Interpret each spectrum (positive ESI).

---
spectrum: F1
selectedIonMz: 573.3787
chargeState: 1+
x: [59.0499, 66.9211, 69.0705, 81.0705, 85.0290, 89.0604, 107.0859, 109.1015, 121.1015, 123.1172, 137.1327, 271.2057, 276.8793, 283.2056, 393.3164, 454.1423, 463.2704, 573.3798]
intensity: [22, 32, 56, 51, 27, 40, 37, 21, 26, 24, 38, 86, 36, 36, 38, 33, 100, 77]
ann: ["C3H7O+", null, "C5H9+", "C6H9+", "C4H5O2+", null, "C8H11+", "C8H13+", "C9H13+", "C9H15+", "C10H17+", "C19H27O+", null, "C20H27O+", "C28H41O+", null, "C26H39O7+", "precursor"]
C34H53O7+; most likely C34H52O7 as [M+H]+. No structure assigned. Estimated probability 0.92. tR 1155 s.

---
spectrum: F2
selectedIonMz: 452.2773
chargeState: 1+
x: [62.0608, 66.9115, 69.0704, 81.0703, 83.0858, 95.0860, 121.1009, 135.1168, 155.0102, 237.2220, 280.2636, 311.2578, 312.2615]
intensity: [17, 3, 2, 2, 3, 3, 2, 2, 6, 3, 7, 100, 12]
ann: ["C2H8NO+", null, null, null, null, null, null, null, "C3H8O5P+", null, "C18H34NO+", "C19H35O3+", null]
LPE 16:1, C21H42NO7P, [M+H]+; lysophosphatidylethanolamine by its class-specific fragments. tR 1156 s.

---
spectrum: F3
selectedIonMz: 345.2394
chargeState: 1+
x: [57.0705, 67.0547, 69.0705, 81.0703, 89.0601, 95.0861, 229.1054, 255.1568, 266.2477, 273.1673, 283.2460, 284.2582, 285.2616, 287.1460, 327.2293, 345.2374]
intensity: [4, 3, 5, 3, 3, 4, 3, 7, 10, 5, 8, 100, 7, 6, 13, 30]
No annotation. tR 1158 s.

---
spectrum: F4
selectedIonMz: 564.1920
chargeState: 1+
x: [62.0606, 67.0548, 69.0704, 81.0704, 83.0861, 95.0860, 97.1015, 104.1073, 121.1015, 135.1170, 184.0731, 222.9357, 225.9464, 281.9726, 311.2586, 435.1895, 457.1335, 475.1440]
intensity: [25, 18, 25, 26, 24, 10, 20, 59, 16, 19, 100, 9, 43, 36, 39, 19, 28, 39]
ann: [null, "C5H7+", "C5H9+", "C6H9+", "C6H11+", "C7H11+", "C7H13+", null, "C9H13+", "C10H15+", "C9H12O4+•", null, "C3NO11+", "C6H4NO12+", null, "C22H29NO8+•", "C20H25O12+", "C20H27O13+"]
Formula only (level 4): ion C23H34NO15+; adduct uncertain. tR 1160 s.

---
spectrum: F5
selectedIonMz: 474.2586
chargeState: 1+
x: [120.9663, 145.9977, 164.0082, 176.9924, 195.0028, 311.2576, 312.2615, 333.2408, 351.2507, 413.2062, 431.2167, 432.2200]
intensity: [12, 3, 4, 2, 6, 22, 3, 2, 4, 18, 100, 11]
ann: [null, null, null, null, "C3H9NaO6P+", null, null, null, null, "C19H35NaO6P+", "C19H37NaO7P+", null]
Composition C21H42NNaO7P+; not identified further. Class: Glycerophospholipids. Estimated probability 1.00. tR 1161 s.

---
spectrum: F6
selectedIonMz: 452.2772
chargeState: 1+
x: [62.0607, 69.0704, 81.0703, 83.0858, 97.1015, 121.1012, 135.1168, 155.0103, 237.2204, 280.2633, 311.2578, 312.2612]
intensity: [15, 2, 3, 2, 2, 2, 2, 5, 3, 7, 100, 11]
ann: ["C2H8NO+", null, null, null, null, null, null, "C3H8O5P+", null, "C18H34NO+", "C19H35O3+", null]
LPE 16:1, C21H42NO7P, [M+H]+; lysophosphatidylethanolamine by its class-specific fragments. tR 1162 s.

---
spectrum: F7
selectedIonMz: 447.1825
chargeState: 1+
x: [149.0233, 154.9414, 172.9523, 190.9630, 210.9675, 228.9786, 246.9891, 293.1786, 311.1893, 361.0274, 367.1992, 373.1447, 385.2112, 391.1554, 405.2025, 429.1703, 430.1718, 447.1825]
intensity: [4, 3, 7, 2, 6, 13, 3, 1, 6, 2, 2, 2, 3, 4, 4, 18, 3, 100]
Not annotated. tR 1162 s.

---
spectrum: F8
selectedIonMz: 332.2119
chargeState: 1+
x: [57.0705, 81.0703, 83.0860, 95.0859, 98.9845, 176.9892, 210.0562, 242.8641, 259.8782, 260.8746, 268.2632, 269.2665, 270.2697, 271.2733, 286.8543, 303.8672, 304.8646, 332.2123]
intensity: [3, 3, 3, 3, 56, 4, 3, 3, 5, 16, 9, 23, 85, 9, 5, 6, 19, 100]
Unknown. tR 1162 s.

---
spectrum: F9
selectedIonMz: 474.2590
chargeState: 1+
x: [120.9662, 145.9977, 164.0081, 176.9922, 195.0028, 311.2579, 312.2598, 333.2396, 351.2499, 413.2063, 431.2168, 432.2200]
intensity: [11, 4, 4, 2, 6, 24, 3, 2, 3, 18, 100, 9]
ann: [null, null, null, null, "C3H9NaO6P+", "C19H35O3+", null, null, null, "C19H35NaO6P+", "C19H37NaO7P+", null]
Composition C21H42NNaO7P+; not identified further. Class: Glycerophospholipids. Estimated probability 1.00. tR 1167 s.

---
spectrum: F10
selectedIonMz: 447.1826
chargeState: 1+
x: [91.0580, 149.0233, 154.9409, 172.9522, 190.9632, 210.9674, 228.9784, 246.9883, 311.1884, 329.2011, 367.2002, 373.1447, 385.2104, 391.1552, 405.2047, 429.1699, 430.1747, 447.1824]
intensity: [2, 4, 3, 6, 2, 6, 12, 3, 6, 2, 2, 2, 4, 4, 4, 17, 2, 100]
Not annotated. tR 1168 s.

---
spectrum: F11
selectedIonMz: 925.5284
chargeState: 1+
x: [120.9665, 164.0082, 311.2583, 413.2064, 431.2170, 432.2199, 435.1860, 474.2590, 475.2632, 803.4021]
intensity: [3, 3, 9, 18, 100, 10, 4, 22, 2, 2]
Composition C42H84N2NaO14P2+; not identified further. Class: Glycerophospholipids. Estimated probability 0.98. tR 1170 s.

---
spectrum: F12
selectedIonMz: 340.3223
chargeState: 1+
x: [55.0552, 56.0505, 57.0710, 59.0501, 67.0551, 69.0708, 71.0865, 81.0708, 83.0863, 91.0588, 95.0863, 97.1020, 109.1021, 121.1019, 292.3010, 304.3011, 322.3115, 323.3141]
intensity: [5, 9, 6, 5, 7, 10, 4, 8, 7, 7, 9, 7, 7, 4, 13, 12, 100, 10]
ann: ["C4H7+", "C3H6N+", "C4H9+", "C3H7O+", "C5H7+", "C5H9+", "C5H11+", "C6H9+", "C6H11+", null, "C7H11+", "C7H13+", "C8H13+", "C9H13+", "C20H38N+", "C21H38N+", "C21H40NO+", null]
C21H42NO2+; most likely C21H41NO2 as [M+H]+. No structure assigned. Estimated probability 0.95. tR 1172 s.

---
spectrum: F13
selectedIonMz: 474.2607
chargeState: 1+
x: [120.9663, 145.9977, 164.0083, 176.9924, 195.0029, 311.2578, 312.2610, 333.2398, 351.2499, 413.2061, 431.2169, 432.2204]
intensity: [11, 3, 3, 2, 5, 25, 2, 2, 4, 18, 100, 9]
ann: [null, null, null, null, "C3H9NaO6P+", null, null, null, null, "C19H35NaO6P+", "C19H37NaO7P+", null]
Composition C21H42NNaO7P+; not identified further. Class: Glycerophospholipids. Estimated probability 1.00. tR 1172 s.

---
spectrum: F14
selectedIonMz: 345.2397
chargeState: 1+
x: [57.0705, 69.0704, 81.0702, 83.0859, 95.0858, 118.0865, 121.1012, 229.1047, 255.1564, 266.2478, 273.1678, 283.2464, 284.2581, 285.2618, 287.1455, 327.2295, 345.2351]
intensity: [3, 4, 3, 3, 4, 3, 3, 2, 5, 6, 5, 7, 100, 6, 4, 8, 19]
Unknown. tR 1175 s.

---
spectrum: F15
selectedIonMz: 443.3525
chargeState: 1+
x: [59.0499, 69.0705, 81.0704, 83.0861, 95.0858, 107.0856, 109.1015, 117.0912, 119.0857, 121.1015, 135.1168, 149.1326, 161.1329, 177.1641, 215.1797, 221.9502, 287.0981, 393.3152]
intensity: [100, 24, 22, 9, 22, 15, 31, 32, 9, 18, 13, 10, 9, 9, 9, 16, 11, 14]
ann: ["C3H7O+", "C5H9+", "C6H9+", "C6H11+", "C7H11+", "C8H11+", "C8H13+", "C6H13O2+", "C9H11+", "C9H13+", "C10H15+", "C11H17+", "C12H17+", "C13H21+", "C16H23+", null, null, "C28H41O+"]
Composition C29H47O3+; not identified further. Estimated probability 0.99. tR 1177 s.

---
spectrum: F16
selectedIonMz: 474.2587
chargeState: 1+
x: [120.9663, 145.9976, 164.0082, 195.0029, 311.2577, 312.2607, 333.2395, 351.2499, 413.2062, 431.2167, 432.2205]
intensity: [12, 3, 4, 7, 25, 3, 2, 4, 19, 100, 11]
ann: [null, null, null, "C3H9NaO6P+", null, null, null, null, "C19H35NaO6P+", "C19H37NaO7P+", null]
Composition C21H42NNaO7P+; not identified further. Class: Glycerophospholipids. Estimated probability 1.00. tR 1178 s.

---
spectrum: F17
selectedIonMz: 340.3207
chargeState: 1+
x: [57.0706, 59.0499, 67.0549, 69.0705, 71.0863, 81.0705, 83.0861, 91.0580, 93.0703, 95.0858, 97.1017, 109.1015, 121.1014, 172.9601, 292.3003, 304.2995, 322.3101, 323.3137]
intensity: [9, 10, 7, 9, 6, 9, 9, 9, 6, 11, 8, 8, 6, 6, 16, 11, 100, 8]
ann: ["C4H9+", null, "C5H7+", "C5H9+", "C5H11+", "C6H9+", "C6H11+", null, "C7H9+", "C7H11+", "C7H13+", "C8H13+", "C9H13+", null, "C20H38N+", "C21H38N+", "C21H40NO+", null]
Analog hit: SPB 17:1;O2 | [M+H]+ | delta +54.0470 | +C4H6. Formula C21H41NO2, [M+H]+. Treat the relationship as a lead only. tR 1178 s.

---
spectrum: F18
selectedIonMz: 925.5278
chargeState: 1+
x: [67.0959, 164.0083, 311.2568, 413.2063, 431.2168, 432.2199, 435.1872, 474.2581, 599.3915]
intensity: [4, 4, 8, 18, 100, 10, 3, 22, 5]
ann: [null, null, "C17H36NaO3+", null, null, null, null, null, null]
Composition C42H84N2NaO14P2+; not identified further. Class: Glycerophospholipids. Estimated probability 0.98. tR 1179 s.

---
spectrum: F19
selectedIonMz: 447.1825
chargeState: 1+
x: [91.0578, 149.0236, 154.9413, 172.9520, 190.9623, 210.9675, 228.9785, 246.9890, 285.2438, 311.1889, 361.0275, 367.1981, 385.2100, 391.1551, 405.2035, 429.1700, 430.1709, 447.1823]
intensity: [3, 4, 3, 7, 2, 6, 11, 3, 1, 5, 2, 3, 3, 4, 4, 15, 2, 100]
No annotation. tR 1179 s.

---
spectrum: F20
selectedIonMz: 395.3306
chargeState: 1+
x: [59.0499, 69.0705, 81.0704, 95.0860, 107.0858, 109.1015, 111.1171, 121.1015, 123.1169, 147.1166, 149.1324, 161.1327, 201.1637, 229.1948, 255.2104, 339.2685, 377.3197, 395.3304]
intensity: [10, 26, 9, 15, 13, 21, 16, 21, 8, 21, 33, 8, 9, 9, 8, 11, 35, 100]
ann: ["C3H7O+", "C5H9+", "C6H9+", "C7H11+", "C8H11+", "C8H13+", "C8H15+", "C9H13+", "C9H15+", "C11H15+", "C11H17+", "C12H17+", "C15H21+", "C17H25+", "C19H27+", "C24H35O+", "C28H41+", "precursor"]
Composition C28H43O+; not identified further. Class: Steroids and steroid derivatives. Estimated probability 0.97. tR 1179 s.

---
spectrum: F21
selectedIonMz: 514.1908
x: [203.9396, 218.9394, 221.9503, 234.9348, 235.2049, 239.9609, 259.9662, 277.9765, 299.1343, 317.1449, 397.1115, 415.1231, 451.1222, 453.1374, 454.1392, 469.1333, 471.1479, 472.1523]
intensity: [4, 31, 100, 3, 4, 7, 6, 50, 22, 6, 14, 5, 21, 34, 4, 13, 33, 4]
No annotation. tR 1181 s.

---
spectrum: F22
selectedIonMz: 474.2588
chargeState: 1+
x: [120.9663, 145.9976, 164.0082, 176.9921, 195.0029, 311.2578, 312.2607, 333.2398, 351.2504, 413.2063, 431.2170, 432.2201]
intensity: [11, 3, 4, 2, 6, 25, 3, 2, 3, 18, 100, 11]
ann: [null, null, "C2H8NNaO4P+", null, "C3H9NaO6P+", null, null, null, null, "C19H35NaO6P+", "C19H37NaO7P+", null]
Composition C21H42NNaO7P+; not identified further. Class: Glycerophospholipids. Estimated probability 1.00. tR 1183 s.

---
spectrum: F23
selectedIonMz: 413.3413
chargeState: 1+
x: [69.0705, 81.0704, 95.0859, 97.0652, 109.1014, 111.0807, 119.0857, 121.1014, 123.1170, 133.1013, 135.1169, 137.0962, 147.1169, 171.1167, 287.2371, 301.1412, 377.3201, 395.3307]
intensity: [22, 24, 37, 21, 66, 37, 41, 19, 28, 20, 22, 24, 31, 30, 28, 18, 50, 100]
ann: ["C5H9+", "C6H9+", "C7H11+", "C6H9O+", "C8H13+", "C7H11O+", "C9H11+", "C9H13+", "C9H15+", "C10H13+", "C10H15+", "C9H13O+", "C11H15+", "C13H15+", "C20H31O+", null, "C28H41+", "C28H43O+"]
C28H45O2+; most likely C28H44O2 as [M+H]+. No structure assigned. Estimated probability 0.87. tR 1184 s.

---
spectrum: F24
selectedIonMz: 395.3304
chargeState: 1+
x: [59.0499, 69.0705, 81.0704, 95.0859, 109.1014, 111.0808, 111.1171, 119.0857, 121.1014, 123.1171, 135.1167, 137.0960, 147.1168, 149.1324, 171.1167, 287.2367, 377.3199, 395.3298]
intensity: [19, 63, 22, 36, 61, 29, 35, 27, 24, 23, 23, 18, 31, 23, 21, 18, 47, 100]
ann: ["C3H7O+", "C5H9+", "C6H9+", "C7H11+", "C8H13+", "C7H11O+", "C8H15+", "C9H11+", "C9H13+", "C9H15+", "C10H15+", "C9H13O+", "C11H15+", "C11H17+", "C13H15+", "C20H31O+", "C28H41+", "precursor"]
Composition C28H43O+; not identified further. Estimated probability 1.00. tR 1186 s.

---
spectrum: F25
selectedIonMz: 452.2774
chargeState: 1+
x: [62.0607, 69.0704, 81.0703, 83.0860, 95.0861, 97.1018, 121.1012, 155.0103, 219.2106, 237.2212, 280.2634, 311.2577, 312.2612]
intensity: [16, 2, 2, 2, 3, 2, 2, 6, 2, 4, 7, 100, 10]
ann: ["C2H8NO+", null, null, null, null, null, null, "C3H8O5P+", null, null, "C18H34NO+", "C19H35O3+", null]
Fragments are those of a lysophosphatidylethanolamine. Mass fits LPE 16:1, C21H42NO7P, as [M+H]+. The chain is known only by its carbons and double bonds. tR 1187 s.

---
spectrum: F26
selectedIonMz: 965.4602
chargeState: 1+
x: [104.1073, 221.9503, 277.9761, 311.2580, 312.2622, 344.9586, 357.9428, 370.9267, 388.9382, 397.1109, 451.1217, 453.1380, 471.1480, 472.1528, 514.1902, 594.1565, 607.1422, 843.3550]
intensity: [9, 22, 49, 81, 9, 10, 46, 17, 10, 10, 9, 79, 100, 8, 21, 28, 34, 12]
Unknown. tR 1189 s.

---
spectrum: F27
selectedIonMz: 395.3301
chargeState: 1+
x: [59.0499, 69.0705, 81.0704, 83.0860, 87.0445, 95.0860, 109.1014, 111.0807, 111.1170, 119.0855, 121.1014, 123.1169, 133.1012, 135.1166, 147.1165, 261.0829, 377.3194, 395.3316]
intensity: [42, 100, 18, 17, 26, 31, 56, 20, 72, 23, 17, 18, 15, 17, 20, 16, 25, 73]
ann: ["C3H7O+", "C5H9+", "C6H9+", "C6H11+", null, "C7H11+", "C8H13+", "C7H11O+", "C8H15+", "C9H11+", "C9H13+", "C9H15+", "C10H13+", "C10H15+", "C11H15+", null, null, "precursor"]
Ion formula probably C28H43O+. Estimated probability 0.81. tR 1192 s.

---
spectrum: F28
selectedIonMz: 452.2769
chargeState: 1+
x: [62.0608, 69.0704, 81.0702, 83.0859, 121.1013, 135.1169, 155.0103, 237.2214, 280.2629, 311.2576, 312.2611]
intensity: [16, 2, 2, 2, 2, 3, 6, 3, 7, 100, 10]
ann: ["C2H8NO+", null, null, null, null, null, "C3H8O5P+", null, null, "C19H35O3+", null]
Level 3: LPE 16:1 | C21H42NO7P | [M+H]+. tR 1192 s.

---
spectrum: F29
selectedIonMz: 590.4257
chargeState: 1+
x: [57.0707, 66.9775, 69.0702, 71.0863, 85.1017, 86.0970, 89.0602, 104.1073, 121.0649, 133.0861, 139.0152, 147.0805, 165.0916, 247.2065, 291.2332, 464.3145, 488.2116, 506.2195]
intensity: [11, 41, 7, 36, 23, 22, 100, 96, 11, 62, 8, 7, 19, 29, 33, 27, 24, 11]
ann: ["C4H9+", null, "C5H9+", "C5H11+", "C6H13+", null, null, null, "C8H9O+", null, null, "C10H11O+", "C10H13O2+", "C17H27O+", "C19H31O2+", null, null, null]
Composition C31H60NO9+; not identified further. Estimated probability 0.90. tR 1194 s.

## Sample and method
Sample origin: Bathymodiolus azoricus
MS platform: Q Exactive
Preparation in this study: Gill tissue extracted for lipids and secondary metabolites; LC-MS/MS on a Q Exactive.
Material: gill tissue
Dataset: Bathymodiolus comp
Repository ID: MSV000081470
